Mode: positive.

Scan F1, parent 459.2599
360.193 999 C19H26N3O4+ loss of C5H9NO
169.134 733 C9H17N2O+
197.129 668 C10H17N2O2+
263.140 554 C14H19N2O3+
201.124 213 C9H17N2O3+
229.119 204 C10H17N2O4+
361.196 153
129.103 143
120.081 107
459.262 106 precursor
187.108 98 C8H15N2O3+
215.103 96 C9H15N2O4+
231.171 90 C11H23N2O3+
126.055 74 C6H8NO2+
245.187 68 C12H25N2O3+
264.143 67
136.076 66
132.102 65 C6H14NO2+
170.137 59
229.155 58 C11H21N2O3+
198.132 58
166.087 54 C9H12NO2+
116.071 53 C5H10NO2+
110.071 51 C5H8N3+
328.168 48
173.092 45 C7H13N2O3+
328.224 44 C16H30N3O4+
130.087 41 C6H12NO2+
Annotation: Ion C24H35N4O5+, likely [M+H]+ of C24H34N4O5; structure open. Retention 3.0 min.
Structure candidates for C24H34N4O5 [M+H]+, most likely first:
CC(C)C(N)C(=O)N1CCCC1C(=O)N1CCCC1C(=O)NC(Cc1ccccc1)C(=O)O (in silico), p=0.23
none of these, p=0.77

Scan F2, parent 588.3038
344.182 999 C15H26N3O6+
227.103 696 C10H15N2O4+
326.172 330 C15H24N3O5+
263.140 262 C14H19N2O3+
197.129 249 C10H17N2O2+
166.087 232 C9H12NO2+
169.134 215 C9H17N2O+
199.108 186 C9H15N2O3+
217.134 167 C13H17N2O+
229.119 148 C10H17N2O4+
245.129 122 C14H17N2O2+
120.081 103
345.186 99
209.092 68 C10H13N2O3+
247.129 67 C10H19N2O5+
129.102 58
491.250 57 C24H35N4O7+ loss of C5H7NO
245.114 45 C10H17N2O5+
228.107 44
215.139 43 C10H19N2O3+
Annotation: Ion C29H42N5O8+, likely [M+H]+ of C29H41N5O8; structure open. Retention 3.0 min.

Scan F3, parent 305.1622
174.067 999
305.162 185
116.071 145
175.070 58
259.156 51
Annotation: Unknown. Retention 3.1 min.

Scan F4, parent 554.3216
326.208 999 C16H28N3O4+
229.155 309 C11H21N2O3+
327.212 117
201.124 44 C9H17N2O3+
Annotation: Ion C26H44N5O8+, likely [M+H]+ of C26H43N5O8; structure open. Retention 3.1 min.
Structure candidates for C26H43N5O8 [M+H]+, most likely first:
CCC(C)C(NC(=O)C1CCCN1C(=O)C1CCCN1C(=O)C(NC(=O)C(N)CC(=O)O)C(C)CC)C(=O)O (in silico), p=0.08
CCC(C)C(NC(=O)C(N)CC(=O)O)C(=O)N1CCCC1C(=O)N1CCCC1C(=O)NC(CC(C)C)C(=O)O (in silico), p=0.03
none of these, p=0.89

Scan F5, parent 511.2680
511.267 999 precursor
364.199 126 C17H26N5O4+
476.230 119 C26H30N5O4+ loss of H2O + NH3
243.113 87 C14H15N2O2+
283.156 72 C16H19N4O+
199.119 60 C8H15N4O2+
215.118 59 C13H15N2O+
229.155 51 C11H21N2O3+
493.258 46 C26H33N6O4+ loss of H2O
120.081 45
408.193 43 C23H26N3O4+
346.188 41 C17H24N5O3+
329.162 36 C17H21N4O3+
326.208 34 C16H28N3O4+
112.076 33 C6H10NO+
129.102 33
140.082 33 C6H10N3O+
261.172 29 C14H21N4O+
494.237 27
318.193 24 C16H24N5O2+
269.128 22 C16H17N2O2+
158.118 21 C8H16NO2+
112.087 20 C5H10N3+
477.233 19
213.139 16 C14H17N2+
259.144 16 C15H19N2O2+
211.145 15 C11H19N2O2+
284.198 15 C14H26N3O3+
Annotation: Ion C26H35N6O5+, likely [M+H]+ of C26H34N6O5; structure open. Retention 3.2 min.

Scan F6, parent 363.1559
170.082 999 C8H12NO3+
198.076 743 C9H12NO4+
345.145 125 C18H21N2O5+ loss of H2O
120.081 58
171.085 53
203.118 49 C12H15N2O+
199.080 42
Annotation: Ion C18H23N2O6+, likely [M+H]+ of C18H22N2O6; structure open. Likely class: Carboxylic acids and derivatives. Retention 3.2 min.
Structure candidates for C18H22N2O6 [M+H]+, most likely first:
O=C(O)CCC(=O)N1CCCC1C(=O)NC(Cc1ccccc1)C(=O)O (in silico), p=0.19
none of these, p=0.81

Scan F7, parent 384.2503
112.076 999 C6H10NO+
225.160 709 C12H21N2O2+
285.122 399
253.155 216 C13H21N2O3+
179.155 198 C11H19N2+
235.145 168 C13H19N2O2+
207.150 126 C12H19N2O+
197.165 115 C11H21N2O+
384.250 101 precursor
245.187 70 C12H25N2O3+
226.164 66
238.069 59
239.140 52 C12H19N2O3+
120.081 50
188.068 50
132.102 43 C6H14NO2+
Annotation: Ion C19H34N3O5+, likely [M+H]+ of C19H33N3O5; structure open. Retention 3.2 min.

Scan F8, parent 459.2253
158.097 999 C11H12N+
185.108 523 C12H13N2+
196.076 325 C13H10NO+
285.109 267 C12H17N2O6+
257.114 223 C11H17N2O5+
342.146 174 C18H20N3O4+
314.151 133 C17H20N3O3+
229.119 130 C10H17N2O4+
156.081 115 C11H10N+
118.086 93 C5H12NO2+
159.100 80
325.119 64 C18H17N2O4+
202.071 60 C8H12NO5+
170.060 58 C11H8NO+
168.081 58 C12H10N+
442.198 57 C23H28N3O6+ loss of NH3
213.103 56 C13H13N2O+
213.087 55 C9H13N2O4+
284.125 52 C12H18N3O5+
184.076 52 C12H10NO+
459.225 50 precursor
186.111 47
130.065 43 C9H8N+
129.102 40
Annotation: Ion C23H31N4O6+, likely [M+H]+ of C23H30N4O6; structure open. Retention 3.2 min.

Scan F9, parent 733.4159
211.145 999 C11H19N2O2+
340.187 965 C16H26N3O5+
183.150 683 C10H19N2O+
453.272 601
503.251 410 C25H35N4O7+
620.331 275 C30H46N5O9+
733.415 271 precursor
281.150 200
588.341 198 C30H46N5O7+
324.229 196 C17H30N3O3+
118.086 175 C5H12NO2+
243.135 162
425.277 148 C21H37N4O5+
475.257 126 C24H35N4O6+
616.335 115 C31H46N5O8+
136.076 108
306.218 107 C17H28N3O2+
341.190 88
392.183 87 C19H26N3O6+
293.113 84 C14H17N2O5+
265.119 78
454.275 73
212.149 67
621.336 60
215.139 58 C10H19N2O3+
602.320 56 C30H44N5O8+
275.103 54
247.108 54 C13H15N2O3+
Annotation: Ion C36H57N6O10+, likely [M+H]+ of C36H56N6O10; structure open. Retention 3.3 min.

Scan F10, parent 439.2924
326.208 999 C16H28N3O4+
229.155 594 C11H21N2O3+
211.145 523 C11H19N2O2+
183.150 504 C10H19N2O+
120.081 151
327.212 101
136.076 97
129.102 94
439.292 86 precursor
182.082 75 C9H12NO3+
166.087 70 C9H12NO2+
279.147 60
165.055 60 C9H9O3+
126.055 56 C6H8NO2+
230.158 53
116.071 49 C5H10NO2+
110.072 44 C5H8N3+
132.102 42 C6H14NO2+
184.153 41
212.148 40
Annotation: Ion C22H39N4O5+, likely [M+H]+ of C22H38N4O5; structure open. Retention 3.3 min.
Structure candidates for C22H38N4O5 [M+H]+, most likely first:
CC(C)CC(N)C(=O)N1CCCC1C(=O)N1CCCC1C(=O)NC(CC(C)C)C(=O)O, p=0.09
CCC(C)C(N)C(=O)N1CCCC1C(=O)N1CCCC1C(=O)NC(CC(C)C)C(=O)O (in silico), p=0.07
CCC(C)C(NC(=O)C1CCCN1C(=O)C1CCCN1C(=O)C(N)CC(C)C)C(=O)O (in silico), p=0.04
CCC(C)C(N)C(=O)N1CCCC1C(=O)N1CCCC1C(=O)NC(C(=O)O)C(C)CC (in silico), p=0.04
none of these, p=0.76

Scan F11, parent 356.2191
132.102 999 C6H14NO2+
197.129 693 C10H17N2O2+
197.165 121 C11H21N2O+
169.170 80 C10H21N2+
225.124 72 C11H17N2O3+
129.066 63 C5H9N2O2+
133.105 47
225.160 46 C12H21N2O2+
141.066 41 C6H9N2O2+
Annotation: Ion C17H30N3O5+, likely [M+H]+ of C17H29N3O5; structure open. Retention 3.4 min.

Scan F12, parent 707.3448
342.185 999
340.188 634 C16H26N3O5+
471.228 564 C21H35N4O6S+
411.225 523 C19H31N4O6+
183.150 451 C10H19N2O+
211.145 348 C11H19N2O2+
201.106 289 C9H17N2OS+
213.124 264 C10H17N2O3+
166.087 259 C9H12NO2+
104.053 243 C4H10NS+
542.266 241
229.101 229
243.134 211 C11H19N2O4+
707.341 202 precursor
324.174 201
120.081 175
343.189 152
576.306 117 C25H46N5O8S+
348.159 115
514.270 108
466.267 108 C22H36N5O6+
110.071 92 C5H8N3+
201.087 87 C8H13N2O4+
472.231 87
129.102 82
215.139 78 C10H19N2O3+
294.181 78 C15H24N3O3+
341.191 78
Annotation: Ion C33H51N6O9S+, likely [M+H]+ of C33H50N6O9S; structure open. Retention 3.4 min.
Structure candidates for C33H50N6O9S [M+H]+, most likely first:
CSCCC(N)C(=O)N1CCCC1C(=O)NC(CC(C)C)C(=O)NC(CCC(=O)O)C(=O)NC(C)C(=O)NC(Cc1ccccc1)C(=O)O (in silico), p=0.10
none of these, p=0.90

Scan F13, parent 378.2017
378.201 999 precursor
265.116 323 C11H18N2NaO4+
247.106 142 C11H16N2NaO3+
154.084 127 C6H13NNaO2+
120.081 73
133.086 43
162.092 37 C10H12NO+
219.111 37 C10H16N2NaO2+
129.102 32
266.120 27
261.160 25 C15H21N2O2+
116.071 24 C5H10NO2+
103.039 23 C4H7O3+
132.102 21 C6H14NO2+
130.065 17 C9H8N+
130.086 17 C6H12NO2+
219.150 15 C13H19N2O+
128.107 15 C7H14NO+
229.155 14 C11H21N2O3+
184.133 14 C10H18NO2+
136.076 13
Annotation: Ion C17H29N3NaO5+, likely [M+Na]+ of C17H29N3O5; structure open. Retention 3.4 min.
Structure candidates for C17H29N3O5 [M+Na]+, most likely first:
CC(C)CC(NC(=O)C(CC(C)C)NC(=O)C1CCC(=O)N1)C(=O)O (in silico), p=0.05
CCC(C)C(NC(=O)C1CCC(=O)N1)C(=O)NC(CC(C)C)C(=O)O (in silico), p=0.04
CCC(C)C(NC(=O)C(NC(=O)C1CCC(=O)N1)C(C)CC)C(=O)O (in silico), p=0.03
CCC(C)C(NC(=O)C(CC(C)C)NC(=O)C1CCC(=O)N1)C(=O)O (in silico), p=0.03
none of these, p=0.85

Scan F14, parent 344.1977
158.097 999 C11H12N+
185.108 145 C12H13N2+
170.097 143 C12H12N+
327.171 134 C19H23N2O3+ loss of NH3
141.102 111 C7H13N2O+
184.076 98 C12H10NO+
159.100 80
196.076 78 C13H10NO+
187.123 62 C12H15N2+
344.197 57 precursor
132.102 54 C6H14NO2+
168.081 53 C12H10N+
187.108 48 C8H15N2O3+
144.081 47 C10H10N+
Annotation: Ion C19H26N3O3+, likely [M+H]+ of C19H25N3O3; structure open. Likely class: Carboxylic acids and derivatives. Retention 3.4 min.
Structure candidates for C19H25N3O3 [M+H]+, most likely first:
CCC(C)C(NC(=O)C1Cc2c([nH]c3ccccc23)C(C)N1)C(=O)O (in silico), p=0.11
CC(C)CC(NC(=O)C1Cc2c([nH]c3ccccc23)C(C)N1)C(=O)O (in silico), p=0.03
none of these, p=0.86

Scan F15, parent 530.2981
229.155 999 C11H21N2O3+
155.082 193 C7H11N2O2+
127.087 100 C6H11N2O+
120.081 84
302.151 78 C16H20N3O3+
230.159 72
376.224 43 C20H30N3O4+
Annotation: Ion C27H40N5O6+, likely [M+H]+ of C27H39N5O6; structure open. Retention 3.4 min.
Structure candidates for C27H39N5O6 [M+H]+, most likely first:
CCC(C)C(NC(=O)C1CCCN1C(=O)C(Cc1ccccc1)NC(=O)C1CCCN1C(=O)CN)C(=O)O, p=0.49
CC(C)CC(NC(=O)C1CCCN1C(=O)C(Cc1ccccc1)NC(=O)C1CCCN1C(=O)CN)C(=O)O, p=0.21
none of these, p=0.30

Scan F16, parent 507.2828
120.081 999
348.193 579 C18H26N3O4+
235.108 579 C12H15N2O3+
229.119 547 C10H17N2O4+
263.103 403 C13H15N2O4+
279.171 228 C15H23N2O3+
330.182 197 C18H24N3O3+
376.187 178 C19H26N3O5+
394.198 147 C19H28N3O6+
507.283 81 precursor
443.267 77 C24H35N4O4+ loss of CH2O2 + H2O
313.156 70 C18H21N2O3+
331.166 69 C18H23N2O4+
394.160 66
349.196 65
131.118 60 C6H15N2O+
183.113 58 C9H15N2O2+
359.161 55 C19H23N2O5+
121.084 50
461.276 48 C24H37N4O5+ loss of CH2O2
281.114 43 C13H17N2O5+
166.087 40 C9H12NO2+
132.102 40 C6H14NO2+
Annotation: Ion C25H39N4O7+, likely [M+H]+ of C25H38N4O7; structure open. Retention 3.5 min.

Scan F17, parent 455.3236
211.144 999 C11H19N2O2+
183.149 654 C10H19N2O+
342.239 583 C17H32N3O4+
455.324 212 precursor
245.186 195 C12H25N2O3+
324.229 173 C17H30N3O3+
343.243 76
212.148 61
184.153 44
Annotation: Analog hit: diprotin A | CCC(C)C(N)C(=O)N1CCCC1C(=O)NC(C(=O)O)C(C)CC | [M+H]+ | delta +113.0841 | +C6H11NO. Likely C23H42N4O5, observed as [M+H]+. The link is tentative. Retention 3.6 min.

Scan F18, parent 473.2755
229.155 999 C11H21N2O3+
217.134 170 C13H17N2O+
245.129 105 C14H17N2O2+
230.159 62
103.039 57 C4H7O3+
120.081 52
243.134 50 C11H19N2O4+
376.224 45 C20H30N3O4+ loss of C5H7NO
133.086 45
473.277 41 precursor
231.171 41 C11H23N2O3+
279.135 41 C14H19N2O4+
Annotation: Ion C25H37N4O5+, likely [M+H]+ of C25H36N4O5; structure open. Likely class: Polypeptides. Retention 3.6 min.
Structure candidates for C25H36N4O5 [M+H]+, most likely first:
CCC(C)C(NC(=O)C1CCCN1C(=O)C(Cc1ccccc1)NC(=O)C1CCCN1)C(=O)O (in silico), p=0.19
CC(C)CC(NC(=O)C1CCCN1C(=O)C(Cc1ccccc1)NC(=O)C1CCCN1)C(=O)O (in silico), p=0.03
none of these, p=0.78

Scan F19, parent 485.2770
201.139 999 C13H17N2+
257.129 689 C15H17N2O2+
229.134 579 C14H17N2O+
241.155 218 C12H21N2O3+
132.081 217 C9H10N+
202.142 85
258.133 70
230.138 54
388.224 54 C21H30N3O4+ loss of C5H7NO
Annotation: Ion C26H37N4O5+, likely [M+H]+ of C26H36N4O5; structure open. Likely class: Carboxylic acids and derivatives. Retention 3.6 min.

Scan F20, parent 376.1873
120.081 999
211.108 729 C10H15N2O3+
130.065 494 C9H8N+
166.087 491 C9H12NO2+
229.155 269 C11H21N2O3+
245.150 174 C11H21N2O4+
169.097 140 C8H13N2O2+
217.134 117 C13H17N2O+
331.172 96
229.119 96 C10H17N2O4+
132.102 76 C6H14NO2+
199.108 72 C9H15N2O3+
116.071 70 C5H10NO2+
313.161 69
358.177 68 C19H24N3O4+ loss of H2O
183.113 67 C9H15N2O2+
141.102 59 C7H13N2O+
184.097 53 C9H14NO3+
121.084 53
245.129 53 C14H17N2O2+
328.166 53 C18H22N3O3+ loss of CH4O2
376.188 46 precursor
212.112 46
233.165 45 C14H21N2O+
Annotation: Composition C19H26N3O5+; not identified further. Retention 3.7 min.

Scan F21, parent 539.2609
495.272 999 C26H35N6O4+ loss of CO2
539.260 336 precursor
348.204 319 C17H26N5O3+
183.124 290 C8H15N4O+
496.276 230
141.102 209 C7H13N2O+
478.246 173 C26H32N5O4+ loss of CH3NO2
285.172 141 C16H21N4O+
436.224 131 C25H30N3O4+
339.171 119 C20H23N2O3+
270.124 115 C15H16N3O2+
215.118 87 C13H15N2O+
243.150 87 C15H19N2O+
330.193 80 C17H24N5O2+
243.114 79 C14H15N2O2+
120.081 79
112.087 60 C5H10N3+
313.168 58
242.129 55 C14H16N3O+
140.082 47 C6H10N3O+
331.178 43
374.183 40 C18H24N5O4+
Annotation: Ion C27H35N6O6+, likely [M+H]+ of C27H34N6O6; structure open. Retention 3.7 min.

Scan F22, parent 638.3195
374.172 999 C19H24N3O5+
227.103 904 C10H15N2O4+
326.172 660 C15H24N3O5+
245.129 649 C14H17N2O2+
217.134 508 C13H17N2O+
445.246 466 C23H33N4O5+
120.081 386
473.240 320 C24H33N4O6+
491.251 276 C24H35N4O7+
166.087 269 C9H12NO2+
201.124 173 C9H17N2O3+
199.108 172 C9H15N2O3+
265.155 145 C14H21N2O3+
102.055 137 C4H8NO2+
229.119 137 C10H17N2O4+
356.161 136 C19H22N3O4+
375.175 135
183.114 98 C9H15N2O2+
638.322 97 precursor
129.103 93
346.177 90 C18H24N3O4+
228.106 81
246.132 81
327.174 79
446.248 72
474.244 67
229.155 61 C11H21N2O3+
298.177 50 C14H24N3O4+
Annotation: Ion C33H44N5O8+, likely [M+H]+ of C33H43N5O8; structure open. Retention 3.7 min.
Structure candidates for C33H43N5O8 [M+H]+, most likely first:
CC(C)C(NC(=O)C(CCC(=O)O)NC(=O)C1CCCN1C(=O)C(N)Cc1ccccc1)C(=O)NC(Cc1ccccc1)C(=O)O (in silico), p=0.22
none of these, p=0.78

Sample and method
Organism: Chryseobacterium sp. YR221
Mass spectrometer: Q Exactive
Method: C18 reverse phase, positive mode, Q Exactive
Material: culture supernatant
Extract: methanol-water (1:1)
Strain: Chryseobacterium sp. YR221
Medium: R2A
Study: Populus trees 153 microbial isolates
Tags: Populus tree, Plant-microbiome
